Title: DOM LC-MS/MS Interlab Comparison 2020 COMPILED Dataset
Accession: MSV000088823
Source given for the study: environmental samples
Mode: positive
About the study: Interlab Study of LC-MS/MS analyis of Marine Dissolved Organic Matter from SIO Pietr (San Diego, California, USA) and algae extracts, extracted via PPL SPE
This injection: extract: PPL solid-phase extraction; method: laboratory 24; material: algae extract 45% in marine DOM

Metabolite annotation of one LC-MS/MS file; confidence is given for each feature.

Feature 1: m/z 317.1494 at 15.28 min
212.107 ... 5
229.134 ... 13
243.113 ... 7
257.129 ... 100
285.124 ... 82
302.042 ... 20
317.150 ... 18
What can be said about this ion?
Likely formula C17H20N2O4 ([M+H]+, ion C17H21N2O4+).
Candidates for C17H20N2O4 [M+H]+, with the chance of each: C=CC1=C(C)C(=CC2=C(C)C(CCC(=O)OC)C(=O)N2)NC1=O (in silico), p=0.14 | CCC1=C(C=C2NC(=O)C(C=CC(=O)OC)=C2C)NC(=O)C1C (in silico), p=0.04 | not listed, p=0.82
Fragment ions: 317.150: precursor | 285.124: C16H17N2O3+ (loss of CH4O) | 257.129: C15H17N2O2+ (loss of C2H4O2) | 243.113: C14H15N2O2+ (loss of C3H6O2) | 229.134: C14H17N2O+ (loss of C3H4O3) | 212.107: C14H14NO+ (loss of C3H7NO3)

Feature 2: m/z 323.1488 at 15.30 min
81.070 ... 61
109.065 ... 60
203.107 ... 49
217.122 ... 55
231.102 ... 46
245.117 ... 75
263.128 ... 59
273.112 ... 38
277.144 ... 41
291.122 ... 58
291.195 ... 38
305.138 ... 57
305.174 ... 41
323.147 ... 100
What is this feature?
Unassigned.

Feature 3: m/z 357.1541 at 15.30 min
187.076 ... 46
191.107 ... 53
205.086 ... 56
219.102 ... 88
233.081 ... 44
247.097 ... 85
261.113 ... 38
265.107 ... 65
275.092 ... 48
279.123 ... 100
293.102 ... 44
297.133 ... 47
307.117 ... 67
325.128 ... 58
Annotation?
Likely formula C17H24O8 ([M+H]+, ion C17H25O8+).
Fragment ions: 325.128: C16H21O7+ (loss of CH4O) | 307.117: C16H19O6+ (loss of CH6O2) | 297.133: C15H21O6+ (loss of C2H4O2) | 293.102: C15H17O6+ (loss of C2H8O2) | 279.123: C15H19O5+ (loss of C2H6O3) | 275.092: C15H15O5+ (loss of C2H10O3) | 265.107: C14H17O5+ (loss of C3H8O3) | 261.113: C15H17O4+ (loss of C2H8O4) | 247.097: C14H15O4+ (loss of C3H10O4) | 219.102: C13H15O3+ (loss of C4H10O5) | 205.086: C12H13O3+ (loss of C5H12O5) | 191.107: C12H15O2+ (loss of C5H10O6) | 187.076: C12H11O2+ (loss of C5H14O6)

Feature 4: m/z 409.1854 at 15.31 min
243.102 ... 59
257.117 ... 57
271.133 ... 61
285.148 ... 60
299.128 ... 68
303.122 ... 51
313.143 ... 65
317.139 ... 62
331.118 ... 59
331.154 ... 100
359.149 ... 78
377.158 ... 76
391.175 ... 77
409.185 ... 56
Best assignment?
Likely formula C21H28O8 ([M+H]+, ion C21H29O8+).
Fragment ions: 409.185: precursor | 391.175: C21H27O7+ (loss of H2O) | 359.149: C20H23O6+ (loss of CH6O2) | 331.154: C19H23O5+ (loss of C2H6O3) | 331.118: C18H19O6+ (loss of C3H10O2) | 317.139: C18H21O5+ (loss of C3H8O3) | 313.143: C19H21O4+ (loss of C2H8O4) | 303.122: C17H19O5+ (loss of C4H10O3) | 299.128: C18H19O4+ (loss of C3H10O4) | 285.148: C18H21O3+ (loss of C3H8O5) | 271.133: C17H19O3+ (loss of C4H10O5) | 257.117: C16H17O3+ (loss of C5H12O5) | 243.102: C15H15O3+ (loss of C6H14O5)

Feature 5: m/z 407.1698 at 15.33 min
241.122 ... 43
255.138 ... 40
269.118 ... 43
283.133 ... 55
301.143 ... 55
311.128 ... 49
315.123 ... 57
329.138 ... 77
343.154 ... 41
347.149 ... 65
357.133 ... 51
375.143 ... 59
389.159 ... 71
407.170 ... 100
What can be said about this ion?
Likely formula C21H26O8 ([M+H]+, ion C21H27O8+).
Fragment ions: 407.170: precursor | 389.159: C21H25O7+ (loss of H2O) | 357.133: C20H21O6+ (loss of CH6O2) | 347.149: C19H23O6+ (loss of C2H4O2) | 343.154: C20H23O5+ (loss of CH2O2 + H2O) | 329.138: C19H21O5+ (loss of C2H6O3) | 315.123: C18H19O5+ (loss of C3H8O3) | 311.128: C19H19O4+ (loss of C2H8O4) | 301.143: C18H21O4+ (loss of C3H6O4) | 283.133: C18H19O3+ (loss of C3H8O5) | 269.118: C17H17O3+ (loss of C4H10O5) | 255.138: C17H19O2+ (loss of C4H8O6) | 241.122: C16H17O2+ (loss of C5H10O6)

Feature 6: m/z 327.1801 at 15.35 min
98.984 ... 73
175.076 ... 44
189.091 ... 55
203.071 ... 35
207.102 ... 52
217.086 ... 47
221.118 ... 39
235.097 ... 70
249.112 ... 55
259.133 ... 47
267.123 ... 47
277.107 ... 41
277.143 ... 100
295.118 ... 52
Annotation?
The ion is C17H27O6+. Another ion of the same compound would help confirm this.
Fragment ions: 277.143: C16H21O4+ (loss of CH6O2) | 267.123: C14H19O5+ (loss of C3H8O) | 259.133: C16H19O3+ (loss of CH8O3) | 249.112: C14H17O4+ (loss of C3H10O2) | 221.118: C13H17O3+ (loss of C4H10O3) | 207.102: C12H15O3+ (loss of C5H12O3) | 175.076: C11H11O2+ (loss of C6H16O4)

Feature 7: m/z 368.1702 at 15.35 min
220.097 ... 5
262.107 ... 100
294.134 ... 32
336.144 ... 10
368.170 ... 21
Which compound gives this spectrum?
The ion is C18H26NO7+.
Fragment ions: 368.170: precursor | 336.144: C17H22NO6+ (loss of CH4O) | 294.134: C15H20NO5+ (loss of C3H6O2) | 262.107: C14H16NO4+ (loss of C4H10O3) | 220.097: C12H14NO3+ (loss of C6H12O4)

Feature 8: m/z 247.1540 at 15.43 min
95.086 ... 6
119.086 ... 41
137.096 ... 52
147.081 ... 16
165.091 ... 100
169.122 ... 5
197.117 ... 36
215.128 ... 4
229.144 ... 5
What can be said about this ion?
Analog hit: Hydroxysebacic acid | O=C(O)CCCCCCC(O)CC(=O)O | [M+H]+ | delta +28.0313 | +C2H4. Ion C12H23O5+, neutral C12H22O5. The formula is firmer than the structure.
Fragment ions: 229.144: C12H21O4+ (loss of H2O) | 165.091: C10H13O2+ (loss of C2H10O3) | 147.081: C10H11O+ (loss of C2H12O4) | 137.096: C9H13O+ (loss of C3H10O4) | 119.086: C9H11+ (loss of C3H12O5) | 95.086: C7H11+ (loss of C5H12O5)

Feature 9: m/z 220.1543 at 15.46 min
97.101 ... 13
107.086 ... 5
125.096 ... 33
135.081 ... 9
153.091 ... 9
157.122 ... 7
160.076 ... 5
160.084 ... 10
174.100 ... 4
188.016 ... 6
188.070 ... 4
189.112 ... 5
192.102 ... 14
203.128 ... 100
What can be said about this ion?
Likely formula C10H18O4 ([M+NH4]+, ion C10H22NO4+).
Candidates for C10H18O4 [M+NH4]+, with the chance of each: COC(=O)CCCCCCCC(=O)O, p=0.23 | Sebacic acid, O=C(O)CCCCCCCCC(=O)O, p=0.21 | not listed, p=0.56
Fragment ions: 203.128: C10H19O4+ (loss of NH3) | 189.112: C9H17O4+ (loss of CH5N) | 157.122: C9H17O2+ (loss of CH5NO2) | 153.091: C9H13O2+ (loss of CH9NO2) | 135.081: C9H11O+ (loss of CH11NO3) | 125.096: C8H13O+ (loss of C2H9NO3) | 107.086: C8H11+ (loss of C2H11NO4) | 97.101: C7H13+ (loss of C3H9NO4)

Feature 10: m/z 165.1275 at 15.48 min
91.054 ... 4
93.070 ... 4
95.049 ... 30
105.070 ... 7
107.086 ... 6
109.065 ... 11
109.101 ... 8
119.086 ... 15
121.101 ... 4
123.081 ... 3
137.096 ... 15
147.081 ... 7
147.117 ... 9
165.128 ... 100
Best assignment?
The ion is C11H17O+.
Fragment ions: 165.128: precursor | 147.117: C11H15+ (loss of H2O) | 137.096: C9H13O+ (loss of C2H4) | 123.081: C8H11O+ (loss of C3H6) | 121.101: C9H13+ (loss of C2H4O) | 119.086: C9H11+ (loss of C2H6O) | 109.101: C8H13+ (loss of C3H4O) | 109.065: C7H9O+ (loss of C4H8) | 107.086: C8H11+ (loss of C3H6O) | 105.070: C8H9+ (loss of C3H8O) | 95.049: C6H7O+ (loss of C5H10) | 93.070: C7H9+ (loss of C4H8O) | 91.054: C7H7+ (loss of C4H10O)

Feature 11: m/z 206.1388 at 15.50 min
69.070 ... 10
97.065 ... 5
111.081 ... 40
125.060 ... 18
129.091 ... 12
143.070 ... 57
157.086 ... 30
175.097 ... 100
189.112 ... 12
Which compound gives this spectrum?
Likely formula C9H16O4 ([M+NH4]+, ion C9H20NO4+).
Candidates for C9H16O4 [M+NH4]+, with the chance of each: Dimethyl pimelate, COC(=O)CCCCCC(=O)OC, p=0.07 | Azelaic acid, O=C(O)CCCCCCCC(=O)O, p=0.04 | dimethyl 2-butylpropanedioate, CCCCC(C(=O)OC)C(=O)OC, p=0.03 | not listed, p=0.86
Fragment ions: 189.112: C9H17O4+ (loss of NH3) | 175.097: C8H15O4+ (loss of CH5N) | 157.086: C8H13O3+ (loss of CH7NO) | 143.070: C7H11O3+ (loss of C2H9NO) | 129.091: C7H13O2+ (loss of C2H7NO2) | 125.060: C7H9O2+ (loss of C2H11NO2) | 111.081: C7H11O+ (loss of C2H9NO3) | 97.065: C6H9O+ (loss of C3H11NO3) | 69.070: C5H9+ (loss of C4H11NO4)

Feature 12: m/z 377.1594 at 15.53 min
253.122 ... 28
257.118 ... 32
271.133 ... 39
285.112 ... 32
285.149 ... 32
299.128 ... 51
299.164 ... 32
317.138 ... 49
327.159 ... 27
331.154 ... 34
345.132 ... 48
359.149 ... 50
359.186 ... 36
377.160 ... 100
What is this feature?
The ion is C20H25O7+.
Fragment ions: 377.160: precursor | 359.149: C20H23O6+ (loss of H2O) | 331.154: C19H23O5+ (loss of CH2O2) | 317.138: C18H21O5+ (loss of C2H4O2) | 299.164: C19H23O3+ (loss of CH2O4) | 299.128: C18H19O4+ (loss of C2H6O3) | 285.149: C18H21O3+ (loss of C2H4O4) | 285.112: C17H17O4+ (loss of C3H8O3) | 271.133: C17H19O3+ (loss of C3H6O4) | 257.118: C16H17O3+ (loss of C4H8O4) | 253.122: C17H17O2+ (loss of C3H8O5)

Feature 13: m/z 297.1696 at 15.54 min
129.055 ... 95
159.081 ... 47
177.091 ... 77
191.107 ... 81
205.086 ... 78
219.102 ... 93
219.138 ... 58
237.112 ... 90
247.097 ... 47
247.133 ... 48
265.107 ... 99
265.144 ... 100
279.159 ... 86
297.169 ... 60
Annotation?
The ion is C16H25O5+.
Fragment ions: 297.169: precursor | 279.159: C16H23O4+ (loss of H2O) | 265.144: C15H21O4+ (loss of CH4O) | 247.133: C15H19O3+ (loss of CH6O2) | 237.112: C13H17O4+ (loss of C3H8O) | 219.138: C14H19O2+ (loss of C2H6O3) | 219.102: C13H15O3+ (loss of C3H10O2) | 191.107: C12H15O2+ (loss of C4H10O3) | 177.091: C11H13O2+ (loss of C5H12O3) | 159.081: C11H11O+ (loss of C5H14O4) | 129.055: C6H9O3+ (loss of C10H16O2)

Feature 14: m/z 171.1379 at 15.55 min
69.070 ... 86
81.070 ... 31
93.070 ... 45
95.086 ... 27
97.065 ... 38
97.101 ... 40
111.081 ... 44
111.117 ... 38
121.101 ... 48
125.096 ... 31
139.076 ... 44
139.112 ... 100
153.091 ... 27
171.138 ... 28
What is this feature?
The ion is C10H19O2+.
Fragment ions: 171.138: precursor | 139.112: C9H15O+ (loss of CH4O) | 125.096: C8H13O+ (loss of C2H6O) | 121.101: C9H13+ (loss of CH6O2) | 111.117: C8H15+ (loss of C2H4O2) | 111.081: C7H11O+ (loss of C3H8O) | 97.101: C7H13+ (loss of C3H6O2) | 97.065: C6H9O+ (loss of C4H10O) | 95.086: C7H11+ (loss of C3H8O2) | 93.070: C7H9+ (loss of C3H10O2) | 81.070: C6H9+ (loss of C4H10O2) | 69.070: C5H9+ (loss of C5H10O2)

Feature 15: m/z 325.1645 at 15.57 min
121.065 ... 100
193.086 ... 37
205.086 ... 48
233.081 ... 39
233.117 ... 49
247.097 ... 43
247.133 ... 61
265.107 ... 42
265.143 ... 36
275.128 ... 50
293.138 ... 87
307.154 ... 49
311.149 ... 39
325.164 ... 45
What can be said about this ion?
Likely formula C17H24O6 ([M+H]+, ion C17H25O6+).
Fragment ions: 325.164: precursor | 311.149: C16H23O6+ (loss of CH2) | 307.154: C17H23O5+ (loss of H2O) | 293.138: C16H21O5+ (loss of CH4O) | 275.128: C16H19O4+ (loss of CH6O2) | 265.143: C15H21O4+ (loss of C2H4O2) | 265.107: C14H17O5+ (loss of C3H8O) | 247.133: C15H19O3+ (loss of C2H6O3) | 247.097: C14H15O4+ (loss of C3H10O2) | 233.117: C14H17O3+ (loss of C3H8O3) | 205.086: C12H13O3+ (loss of C5H12O3) | 193.086: C11H13O3+ (loss of C6H12O3) | 121.065: C8H9O+

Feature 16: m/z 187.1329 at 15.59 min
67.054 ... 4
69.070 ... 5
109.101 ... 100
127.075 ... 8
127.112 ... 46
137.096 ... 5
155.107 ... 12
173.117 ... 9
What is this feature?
The ion is C10H19O3+.
Fragment ions: 173.117: C9H17O3+ (loss of CH2) | 155.107: C9H15O2+ (loss of CH4O) | 137.096: C9H13O+ (loss of CH6O2) | 127.112: C8H15O+ (loss of C2H4O2) | 127.075: C7H11O2+ (loss of C3H8O) | 109.101: C8H13+ (loss of C2H6O3) | 69.070: C5H9+ (loss of C5H10O3) | 67.054: C5H7+ (loss of C5H12O3)

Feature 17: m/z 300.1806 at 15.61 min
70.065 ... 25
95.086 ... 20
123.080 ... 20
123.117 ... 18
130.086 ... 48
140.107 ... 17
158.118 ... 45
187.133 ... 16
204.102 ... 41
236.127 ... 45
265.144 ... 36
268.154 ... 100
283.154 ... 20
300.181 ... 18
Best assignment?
The ion is C15H26NO5+.
Fragment ions: 300.181: precursor | 283.154: C15H23O5+ (loss of NH3) | 268.154: C14H22NO4+ (loss of CH4O) | 265.144: C15H21O4+ (loss of H2O + NH3) | 236.127: C13H18NO3+ (loss of C2H8O2) | 204.102: C12H14NO2+ (loss of C3H12O3) | 187.133: C10H19O3+ (loss of C5H7NO2) | 158.118: C8H16NO2+ (loss of C7H10O3) | 140.107: C8H14NO+ (loss of C7H12O4) | 130.086: C6H12NO2+ (loss of C9H14O3) | 123.117: C9H15+ (loss of C6H11NO5) | 123.080: C8H11O+ (loss of C7H15NO4) | 95.086: C7H11+ | 70.065: C4H8N+

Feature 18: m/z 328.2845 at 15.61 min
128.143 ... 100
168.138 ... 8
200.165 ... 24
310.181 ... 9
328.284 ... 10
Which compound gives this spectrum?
The ion is C19H38NO3+.
Fragment ions: 328.284: precursor | 200.165: C11H22NO2+ (loss of C8H16O) | 168.138: C10H18NO+ (loss of C9H20O2) | 128.143: C8H18N+

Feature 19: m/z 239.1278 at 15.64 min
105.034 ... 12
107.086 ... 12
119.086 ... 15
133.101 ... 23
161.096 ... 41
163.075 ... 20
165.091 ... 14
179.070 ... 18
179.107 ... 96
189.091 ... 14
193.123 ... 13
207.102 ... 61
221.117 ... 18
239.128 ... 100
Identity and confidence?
Level 3: related to the [M+H]+ ion of Methyl jasmonate, CCC=CCC1C(=O)CCC1CC(=O)OC, with +O -H2 (+13.9793 Da). Ion C13H19O4+, neutral C13H18O4. The formula is firmer than the structure.
Fragment ions: 239.128: precursor | 221.117: C13H17O3+ (loss of H2O) | 207.102: C12H15O3+ (loss of CH4O) | 193.123: C12H17O2+ (loss of CH2O2) | 189.091: C12H13O2+ (loss of CH6O2) | 179.107: C11H15O2+ (loss of C2H4O2) | 179.070: C10H11O3+ (loss of C3H8O) | 165.091: C10H13O2+ (loss of C3H6O2) | 163.075: C10H11O2+ (loss of C3H8O2) | 161.096: C11H13O+ (loss of C2H6O3) | 133.101: C10H13+ (loss of C3H6O4) | 119.086: C9H11+ (loss of C4H8O4) | 107.086: C8H11+ (loss of C5H8O4) | 105.034: C7H5O+ (loss of C6H14O3)

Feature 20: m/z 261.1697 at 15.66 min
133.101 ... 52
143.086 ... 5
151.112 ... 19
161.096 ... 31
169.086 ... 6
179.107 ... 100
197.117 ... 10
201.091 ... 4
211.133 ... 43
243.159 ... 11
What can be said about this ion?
Likely formula C13H24O5 ([M+H]+, ion C13H25O5+).
Fragment ions: 243.159: C13H23O4+ (loss of H2O) | 211.133: C12H19O3+ (loss of CH6O2) | 197.117: C11H17O3+ (loss of C2H8O2) | 179.107: C11H15O2+ (loss of C2H10O3) | 161.096: C11H13O+ (loss of C2H12O4) | 151.112: C10H15O+ (loss of C3H10O4) | 143.086: C11H11+ (loss of C2H14O5) | 133.101: C10H13+ (loss of C3H12O5)

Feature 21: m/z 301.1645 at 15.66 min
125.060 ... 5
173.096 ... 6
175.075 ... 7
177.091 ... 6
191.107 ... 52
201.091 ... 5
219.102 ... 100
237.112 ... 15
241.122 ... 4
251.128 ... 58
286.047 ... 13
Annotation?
Likely formula C15H24O6 ([M+H]+, ion C15H25O6+).
Fragment ions: 251.128: C14H19O4+ (loss of CH6O2) | 237.112: C13H17O4+ (loss of C2H8O2) | 219.102: C13H15O3+ (loss of C2H10O3) | 201.091: C13H13O2+ (loss of C2H12O4) | 191.107: C12H15O2+ (loss of C3H10O4) | 173.096: C12H13O+ (loss of C3H12O5) | 125.060: C7H9O2+ (loss of C8H16O4)

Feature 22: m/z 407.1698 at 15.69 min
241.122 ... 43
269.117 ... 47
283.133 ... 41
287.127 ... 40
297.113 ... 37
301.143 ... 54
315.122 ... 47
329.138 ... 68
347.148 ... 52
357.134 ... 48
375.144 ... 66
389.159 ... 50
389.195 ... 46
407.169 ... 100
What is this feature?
Likely formula C21H26O8 ([M+H]+, ion C21H27O8+).
Candidates for C21H26O8 [M+H]+, with the chance of each: Ailantinol A, COC(=O)C(C)C1CC(=O)OC2CC3C(C)=CC(=O)C(O)C3(C)C3C(=O)OCC213, p=0.30 | COC(=O)CC1C(C)C(=O)OC2CC3C(C)=CC(=O)C(O)C3(C)C3C(=O)OCC213, p=0.03 | not listed, p=0.67
Fragment ions: 407.169: precursor | 389.159: C21H25O7+ (loss of H2O) | 375.144: C20H23O7+ (loss of CH4O) | 357.134: C20H21O6+ (loss of CH6O2) | 347.148: C19H23O6+ (loss of C2H4O2) | 329.138: C19H21O5+ (loss of C2H6O3) | 315.122: C18H19O5+ (loss of C3H8O3) | 301.143: C18H21O4+ (loss of C3H6O4) | 297.113: C18H17O4+ (loss of C3H10O4) | 287.127: C17H19O4+ (loss of C4H8O4) | 283.133: C18H19O3+ (loss of C3H8O5) | 269.117: C17H17O3+ (loss of C4H10O5) | 241.122: C16H17O2+ (loss of C5H10O6)

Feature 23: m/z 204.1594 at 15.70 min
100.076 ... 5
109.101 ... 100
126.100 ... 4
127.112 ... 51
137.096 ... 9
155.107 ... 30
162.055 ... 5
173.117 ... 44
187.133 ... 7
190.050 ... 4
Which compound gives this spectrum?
The ion is C10H22NO3+.
Fragment ions: 187.133: C10H19O3+ (loss of NH3) | 173.117: C9H17O3+ (loss of CH5N) | 155.107: C9H15O2+ (loss of CH7NO) | 137.096: C9H13O+ (loss of CH9NO2) | 127.112: C8H15O+ (loss of C2H7NO2) | 109.101: C8H13+ (loss of C2H9NO3)

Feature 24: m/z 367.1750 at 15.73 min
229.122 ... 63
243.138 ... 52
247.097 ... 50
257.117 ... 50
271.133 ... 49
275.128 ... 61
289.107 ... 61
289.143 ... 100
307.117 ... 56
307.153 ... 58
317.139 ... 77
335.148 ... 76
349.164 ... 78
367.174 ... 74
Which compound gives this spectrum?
Likely formula C19H26O7 ([M+H]+, ion C19H27O7+).
Fragment ions: 367.174: precursor | 349.164: C19H25O6+ (loss of H2O) | 335.148: C18H23O6+ (loss of CH4O) | 317.139: C18H21O5+ (loss of CH6O2) | 307.117: C16H19O6+ (loss of C3H8O) | 289.143: C17H21O4+ (loss of C2H6O3) | 289.107: C16H17O5+ (loss of C3H10O2) | 275.128: C16H19O4+ (loss of C3H8O3) | 271.133: C17H19O3+ (loss of C2H8O4) | 257.117: C16H17O3+ (loss of C3H10O4) | 247.097: C14H15O4+ (loss of C5H12O3) | 243.138: C16H19O2+ (loss of C3H8O5) | 229.122: C15H17O2+ (loss of C4H10O5)

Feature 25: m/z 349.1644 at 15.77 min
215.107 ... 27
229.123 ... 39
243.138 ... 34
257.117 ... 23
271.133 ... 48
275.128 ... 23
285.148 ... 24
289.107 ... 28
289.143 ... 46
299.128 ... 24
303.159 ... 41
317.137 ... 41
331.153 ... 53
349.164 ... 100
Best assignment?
The ion is C19H25O6+.
Fragment ions: 349.164: precursor | 331.153: C19H23O5+ (loss of H2O) | 303.159: C18H23O4+ (loss of CH2O2) | 299.128: C18H19O4+ (loss of CH6O2) | 289.143: C17H21O4+ (loss of C2H4O2) | 289.107: C16H17O5+ (loss of C3H8O) | 285.148: C18H21O3+ (loss of CH2O2 + H2O) | 275.128: C16H19O4+ (loss of C3H6O2) | 271.133: C17H19O3+ (loss of C2H6O3) | 257.117: C16H17O3+ (loss of C3H8O3) | 243.138: C16H19O2+ (loss of C3H6O4) | 229.123: C15H17O2+ (loss of C4H8O4) | 215.107: C14H15O2+ (loss of C5H10O4)

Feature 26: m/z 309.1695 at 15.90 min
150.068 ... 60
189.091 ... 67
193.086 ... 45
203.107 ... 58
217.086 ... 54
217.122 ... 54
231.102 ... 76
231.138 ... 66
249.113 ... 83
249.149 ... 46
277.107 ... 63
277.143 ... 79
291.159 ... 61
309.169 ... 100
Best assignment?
The ion is C17H25O5+.
Fragment ions: 309.169: precursor | 291.159: C17H23O4+ (loss of H2O) | 277.143: C16H21O4+ (loss of CH4O) | 249.149: C15H21O3+ (loss of C2H4O2) | 249.113: C14H17O4+ (loss of C3H8O) | 231.138: C15H19O2+ (loss of C2H6O3) | 231.102: C14H15O3+ (loss of C3H10O2) | 217.122: C14H17O2+ (loss of C3H8O3) | 203.107: C13H15O2+ (loss of C4H10O3) | 193.086: C11H13O3+ (loss of C6H12O2) | 189.091: C12H13O2+ (loss of C5H12O3) | 150.068: C9H10O2+•

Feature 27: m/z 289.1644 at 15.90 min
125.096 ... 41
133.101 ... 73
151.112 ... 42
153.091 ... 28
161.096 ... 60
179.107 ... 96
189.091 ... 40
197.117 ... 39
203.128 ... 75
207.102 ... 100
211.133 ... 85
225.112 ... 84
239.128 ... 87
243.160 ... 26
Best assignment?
Likely formula C14H24O6 ([M+H]+, ion C14H25O6+).
Fragment ions: 243.160: C13H23O4+ (loss of CH2O2) | 239.128: C13H19O4+ (loss of CH6O2) | 225.112: C12H17O4+ (loss of C2H8O2) | 211.133: C12H19O3+ (loss of C2H6O3) | 207.102: C12H15O3+ (loss of C2H10O3) | 203.128: C10H19O4+ (loss of C4H6O2) | 197.117: C11H17O3+ (loss of C3H8O3) | 189.091: C12H13O2+ (loss of C2H12O4) | 179.107: C11H15O2+ (loss of C3H10O4) | 161.096: C11H13O+ (loss of C3H12O5) | 153.091: C9H13O2+ (loss of C5H12O4) | 151.112: C10H15O+ (loss of C4H10O5) | 133.101: C10H13+ (loss of C4H12O6) | 125.096: C8H13O+ (loss of C6H12O5)

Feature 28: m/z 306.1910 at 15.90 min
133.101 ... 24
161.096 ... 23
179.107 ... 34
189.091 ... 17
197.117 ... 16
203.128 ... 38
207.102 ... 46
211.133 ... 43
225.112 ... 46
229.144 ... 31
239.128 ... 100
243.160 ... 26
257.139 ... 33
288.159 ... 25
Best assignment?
Likely formula C14H24O6 ([M+NH4]+, ion C14H28NO6+).
Fragment ions: 257.139: C13H21O5+ (loss of CH7NO) | 243.160: C13H23O4+ (loss of CH5NO2) | 239.128: C13H19O4+ (loss of CH9NO2) | 229.144: C12H21O4+ (loss of C2H7NO2) | 225.112: C12H17O4+ (loss of C2H11NO2) | 211.133: C12H19O3+ (loss of C2H9NO3) | 207.102: C12H15O3+ (loss of C2H13NO3) | 203.128: C10H19O4+ (loss of C4H9NO2) | 197.117: C11H17O3+ (loss of C3H11NO3) | 189.091: C12H13O2+ (loss of C2H15NO4) | 179.107: C11H15O2+ (loss of C3H13NO4) | 161.096: C11H13O+ (loss of C3H15NO5) | 133.101: C10H13+ (loss of C4H15NO6)

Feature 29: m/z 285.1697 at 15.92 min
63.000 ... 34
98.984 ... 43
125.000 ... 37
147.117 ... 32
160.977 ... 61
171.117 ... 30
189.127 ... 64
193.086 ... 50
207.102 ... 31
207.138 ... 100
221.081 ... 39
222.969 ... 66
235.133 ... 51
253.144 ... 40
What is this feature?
Likely formula C15H24O5 ([M+H]+, ion C15H25O5+).
Fragment ions: 253.144: C14H21O4+ (loss of CH4O) | 235.133: C14H19O3+ (loss of CH6O2) | 207.138: C13H19O2+ (loss of C2H6O3) | 207.102: C12H15O3+ (loss of C3H10O2) | 189.127: C13H17O+ (loss of C2H8O4) | 171.117: C13H15+ (loss of C2H10O5) | 147.117: C11H15+ (loss of C4H10O5)

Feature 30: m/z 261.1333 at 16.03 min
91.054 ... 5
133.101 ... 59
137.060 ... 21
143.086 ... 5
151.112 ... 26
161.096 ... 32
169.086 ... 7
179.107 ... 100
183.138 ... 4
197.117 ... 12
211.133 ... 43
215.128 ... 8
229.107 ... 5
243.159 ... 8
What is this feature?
Likely formula C12H20O6 ([M+H]+, ion C12H21O6+).
Fragment ions: 229.107: C11H17O5+ (loss of CH4O) | 215.128: C11H19O4+ (loss of CH2O2) | 197.117: C11H17O3+ (loss of CH2O2 + H2O) | 183.138: C11H19O2+ (loss of CH2O4) | 179.107: C11H15O2+ (loss of CH6O4) | 169.086: C9H13O3+ (loss of C3H8O3) | 161.096: C11H13O+ (loss of CH8O5) | 151.112: C10H15O+ (loss of C2H6O5) | 143.086: C11H11+ (loss of CH10O6) | 137.060: C8H9O2+ (loss of C4H12O4) | 133.101: C10H13+ (loss of C2H8O6) | 91.054: C7H7+ (loss of C5H14O6)
